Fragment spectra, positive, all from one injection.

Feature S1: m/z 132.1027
86.097 100 [C5H12N+ (CH2O2 lost)]
132.103 31 [C6H14NO2+ (precursor)]
90.057 6
Result: Likely formula C6H13NO2 ([M+H]+, ion C6H14NO2+). Confidence 0.99. RT = 18 s.
Structure candidates for C6H13NO2 [M+H]+, most likely first: 2-(propylamino)propanoic acid, CCCNC(C)C(=O)O: 0.10; Leucine, CC(C)CC(N)C(=O)O: 0.09; something else: 0.81

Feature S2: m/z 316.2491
316.249 100 [C17H34NO4+ (precursor)]
85.029 38 [C4H5O2+]
257.177 5 [C14H25O4+ (C3H9N lost)]
86.035 5
144.105 2
155.140 2
173.156 2
Result: The ion is C17H34NO4+. Class: Fatty Acyls. Confidence 1.00. RT = 331 s

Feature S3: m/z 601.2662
299.141 100 [C17H19N2O3+]
303.135 22 [C16H19N2O4+]
300.149 17 [C17H20N2O3+•]
285.124 12 [C16H17N2O3+]
271.142 10 [C11H19N4O4+]
240.122 8
225.113 7
301.155 7
304.138 6
256.124 5
601.265 5 [C33H37N4O7+ (precursor)]
228.092 5
Result: Likely formula C33H36N4O7 ([M+H]+, ion C33H37N4O7+). Confidence 0.90. RT = 354 s

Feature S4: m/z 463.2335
287.201 100 [C19H27O2+]
141.020 48 [C6H5O4+]
191.108 42 [C12H15O2+]
205.123 42 [C13H17O2+]
463.237 37 [C25H35O8+ (precursor)]
367.136 17
288.209 13 [C19H28O2+•]
217.125 12
131.039 11
95.015 9
245.150 8
165.090 8
113.025 7 [C5H5O3+]
159.028 7
149.060 7 [C9H9O2+]
218.127 6
446.228 6
285.185 6 [C19H25O2+]
231.135 5
159.079 5
368.153 5
163.077 5
Result: The ion is C25H35O8+. Confidence 0.98. RT = 382 s

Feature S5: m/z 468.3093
468.310 100 [C22H47NO7P+ (precursor)]
184.074 61 [C5H15NO4P+]
104.108 29 [C5H14NO+]
450.302 7 [C22H45NO6P+ (H2O lost)]
125.000 5 [C2H6O4P+]
86.097 4 [C5H12N+]
185.076 3
285.240 3
Result: Fragments are those of a lysophosphatidylcholine. Mass fits LPC 14:0, C22H46NO7P, as [M+H]+. RT = 420 s

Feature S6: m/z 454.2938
313.275 100 [C19H37O3+]
314.280 30
315.275 11
175.096 9
173.162 6
95.085 5 [C7H11+]
355.221 5
158.944 5
209.115 5
211.034 4
323.151 4
408.059 4
95.047 4
231.996 4
89.063 4
197.198 4
333.002 4
Result: LPE 16:0, C21H44NO7P, [M+H]+; lysophosphatidylethanolamine by its class-specific fragments. RT = 457 s

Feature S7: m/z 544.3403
544.342 100 [C28H51NO7P+ (precursor)]
184.075 59 [C5H15NO4P+]
104.108 28 [C5H14NO+]
542.323 6
526.331 6 [C28H49NO6P+ (H2O lost)]
86.096 6 [C5H12N+]
498.500 6
507.501 5
185.076 5
125.000 4 [C2H6O4P+]
483.249 3
105.109 2
Result: Level 3: LPC 20:4 | C28H50NO7P | [M+H]+. The chain is known only by its carbons and double bonds. RT = 458 s

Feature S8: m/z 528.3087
528.308 100 [C27H47NO7P+ (precursor)]
387.292 58 [C25H39O3+]
105.070 31 [C8H9+]
388.290 29
510.299 23 [C27H45NO6P+ (H2O lost)]
104.108 22
352.920 17
181.083 16
95.084 16
478.981 16
125.029 15
227.175 14
389.306 14 [C25H41O3+]
373.183 14
511.297 14
451.706 13
213.780 12
342.148 12 [C16H25NO5P+]
397.224 12
155.006 12
360.219 12 [C21H30NO4+]
472.977 12
Result: Level 3: LPE 22:5 | C27H46NO7P | [M+H]+. RT = 465 s

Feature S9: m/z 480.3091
339.292 100 [C21H39O3+]
480.312 40 [C23H47NO7P+ (precursor)]
462.299 20 [C23H45NO6P+ (H2O lost)]
340.294 20
155.012 13 [C3H8O5P+]
463.303 10
419.252 7
308.296 5 [C20H38NO+]
341.293 5
309.291 4
Result: [M+H]+ of LPE 18:1, C23H46NO7P (rule-based lipid annotation). RT = 478 s

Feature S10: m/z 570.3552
104.108 100 [C5H14NO+]
184.073 78
570.356 74 [C30H53NO7P+ (precursor)]
86.097 18 [C5H12N+]
537.001 17
125.005 13
197.085 12 [C13H11NO+•]
337.140 12
174.996 11
229.046 11
216.881 11
247.983 11
119.051 11
232.804 11
363.214 11
537.993 11
194.862 10
265.097 10
354.864 10
221.118 10 [C13H17O3+]
427.994 10
408.936 10
Result: Lipid: LPC 22:5 (C30H52NO7P, [M+H]+). The chain is known only by its carbons and double bonds. RT = 482 s

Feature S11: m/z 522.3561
522.357 100 [C26H53NO7P+ (precursor)]
184.074 74 [C5H15NO4P+]
104.108 29 [C5H14NO+]
125.000 8 [C2H6O4P+]
504.346 5 [C26H51NO6P+ (H2O lost)]
185.077 4
86.097 4 [C5H12N+]
Result: [M+H]+ of LPC 18:1, C26H52NO7P (rule-based lipid annotation). Double-bond position and branching are not determined. RT = 483 s

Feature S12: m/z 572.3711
572.373 100 [C30H55NO7P+ (precursor)]
184.073 85 [C5H15NO4P+]
104.107 25 [C5H14NO+]
86.097 7 [C5H12N+]
124.998 4
554.357 4
185.075 3
527.987 3
Result: Lipid: LPC 22:4 (C30H54NO7P, [M+H]+). Double-bond position and branching are not determined. RT = 494 s

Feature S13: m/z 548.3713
548.374 100 [C28H55NO7P+ (precursor)]
184.073 85
104.107 73 [C5H14NO+]
125.002 26
258.116 19
530.360 16 [C28H53NO6P+ (H2O lost)]
526.988 15
537.009 13
117.961 13
365.296 12
434.877 12
470.985 11
191.078 11
528.610 10
115.964 9
229.925 9
489.478 9
498.725 9
487.121 9
540.499 8
483.154 8
95.009 8
Result: [M+H]+ of LPC 20:2, C28H54NO7P (rule-based lipid annotation). RT = 501 s

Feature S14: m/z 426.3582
426.359 100 [C25H48NO4+ (precursor)]
85.029 36 [C4H5O2+]
144.104 4
367.288 4 [C22H39O4+ (C3H9N lost)]
340.926 3
181.086 2 [C10H13O3+]
255.159 2 [C14H23O4+]
184.137 2
233.186 2
249.141 2
286.053 2
364.772 2
233.023 2
391.459 2
398.111 2
248.808 1
387.770 1
368.296 1
Result: CAR 18:1, C25H47NO4, [M+H]+; acylcarnitine by its class-specific fragments. Double-bond position and branching are not determined. RT = 504 s

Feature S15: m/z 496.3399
184.075 100 [C5H15NO4P+]
496.342 88 [C24H51NO7P+ (precursor)]
104.107 60 [C5H14NO+]
494.363 35
125.000 24 [C2H6O4P+]
185.074 22
437.152 14
493.316 14
105.114 13
235.947 12
146.985 12 [C4H4O4P+]
84.960 11
328.211 11
251.126 11
228.957 11
344.804 11
422.001 10
288.989 10
199.024 10
294.037 10
385.261 10
219.060 9
Result: The ion is C24H51NO7P+. Confidence 1.00. RT = 507 s

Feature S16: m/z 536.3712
184.075 100 [C5H15NO4P+]
536.368 62 [C27H55NO7P+ (precursor)]
104.108 42 [C5H14NO+]
125.000 38 [C2H6O4P+]
497.130 22
515.166 19
306.857 19
162.993 16
118.918 15
318.878 15
518.354 14
222.819 14
369.715 14
194.092 13
309.158 13
533.931 13
214.993 13
487.051 13
265.135 12
232.939 12
441.167 12
507.499 12
Result: Fragments are those of a lysophosphatidylcholine. Mass fits LPC 19:1, C27H54NO7P, as [M+H]+. RT = 509 s

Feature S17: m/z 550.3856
550.387 100 [C28H57NO7P+ (precursor)]
184.074 74 [C5H15NO4P+]
86.096 13 [C5H12N+]
104.108 12 [C5H14NO+]
527.992 9
119.960 8
536.994 7
115.964 7
526.985 7
185.077 6
527.484 6
117.959 6
116.072 5 [C5H10NO2+]
538.004 5
548.370 5
367.335 5
541.012 4
179.972 4
188.948 4
516.823 4
236.973 4
471.969 4
Result: [M+H]+ of LPC 20:1, C28H56NO7P (rule-based lipid annotation). Double-bond position and branching are not determined. RT = 532 s

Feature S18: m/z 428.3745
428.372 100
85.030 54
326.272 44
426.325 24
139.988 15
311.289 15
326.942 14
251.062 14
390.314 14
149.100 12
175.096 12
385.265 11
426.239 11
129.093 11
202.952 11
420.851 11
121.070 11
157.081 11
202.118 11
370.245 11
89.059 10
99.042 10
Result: Unassigned. RT = 541 s

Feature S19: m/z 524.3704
184.075 100 [C5H15NO4P+]
524.369 83 [C26H55NO7P+ (precursor)]
104.108 32 [C5H14NO+]
521.307 32
506.363 24 [C26H53NO6P+ (H2O lost)]
522.331 15
341.308 13 [C21H41O3+]
298.099 13
198.039 11
374.969 11
490.690 10
151.148 10 [C11H19+]
359.248 9
509.500 9
102.061 9
467.093 9
416.281 8 [C18H43NO7P+]
440.667 8
507.348 8 [C26H52O7P+ (NH3 lost)]
508.506 8
225.045 8
501.265 8
Result: Fragments are those of a lysophosphatidylcholine. Mass fits LPC 18:0, C26H54NO7P, as [M+H]+. Branching and the place of the chain on the backbone are not determined. RT = 546 s

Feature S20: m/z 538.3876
538.390 100 [C27H57NO7P+ (precursor)]
184.074 82 [C5H15NO4P+]
104.107 48 [C5H14NO+]
536.409 48
507.509 15
125.001 12 [C2H6O4P+]
86.100 8
116.071 7 [C5H10NO2+]
184.052 7
119.089 5
133.094 5
185.077 5
498.497 5
535.383 5
145.009 5
535.842 5
464.037 4
535.812 4
83.024 4
105.114 4
520.377 4 [C27H55NO6P+ (H2O lost)]
227.119 4
Result: [M+H]+ of LPC 19:0, C27H56NO7P (rule-based lipid annotation). RT = 549 s

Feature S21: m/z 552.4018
552.403 100 [C28H59NO7P+ (precursor)]
184.073 77 [C5H15NO4P+]
104.108 45 [C5H14NO+]
536.998 33
537.999 14
528.987 13
185.076 10
116.070 10
166.944 10
526.992 9
538.487 9
102.089 8
534.398 8
340.323 8 [C21H42NO2+]
389.226 7
509.283 7
528.496 7
116.963 7
503.990 6
527.983 6
117.959 6
284.279 6
Result: Fragments are those of a lysophosphatidylcholine. Mass fits LPC 20:0, C28H58NO7P, as [M+H]+. RT = 577 s

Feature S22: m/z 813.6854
184.075 100 [C5H15NO4P+]
86.097 13 [C5H12N+]
185.071 11
127.893 7
360.754 6
177.115 6
649.773 6
489.319 5
729.993 5
813.681 5 [C47H94N2O6P+ (precursor)]
111.081 5 [C7H11O+]
465.033 5
316.043 5
598.885 5
378.843 5
615.953 5
610.535 5 [C37H73NO3P+]
123.074 4
745.363 4
392.963 4
520.258 4
646.283 4
Result: [M+H]+ of SM 42:2;O2, C47H93N2O6P (rule-based lipid annotation). RT = 610 s

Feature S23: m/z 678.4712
184.074 100 [C5H15NO4P+]
678.471 52 [C35H69NO9P+ (precursor)]
125.000 6 [C2H6O4P+]
185.078 4
Result: The ion is C35H69NO9P+. Confidence 0.98. RT = 610 s

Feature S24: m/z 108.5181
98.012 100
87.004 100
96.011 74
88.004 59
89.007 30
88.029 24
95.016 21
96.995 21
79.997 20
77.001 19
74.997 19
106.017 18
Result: Unknown. RT = 611 s

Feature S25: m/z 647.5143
184.075 100 [C5H15NO4P+]
647.521 15 [C35H72N2O6P+ (precursor)]
185.079 11
Result: [M+H]+ of SM 30:1;O2, C35H71N2O6P (rule-based lipid annotation). RT = 629 s

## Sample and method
Organism or sample type: Homo sapiens
Instrument: maXis 4G
Preparation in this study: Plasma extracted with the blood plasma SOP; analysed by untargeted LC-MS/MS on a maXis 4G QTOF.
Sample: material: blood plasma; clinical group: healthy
Study: Nobel twin study blood plasma
Tags: blood, serum, twins, NAFLD, Cirrhosis
Repository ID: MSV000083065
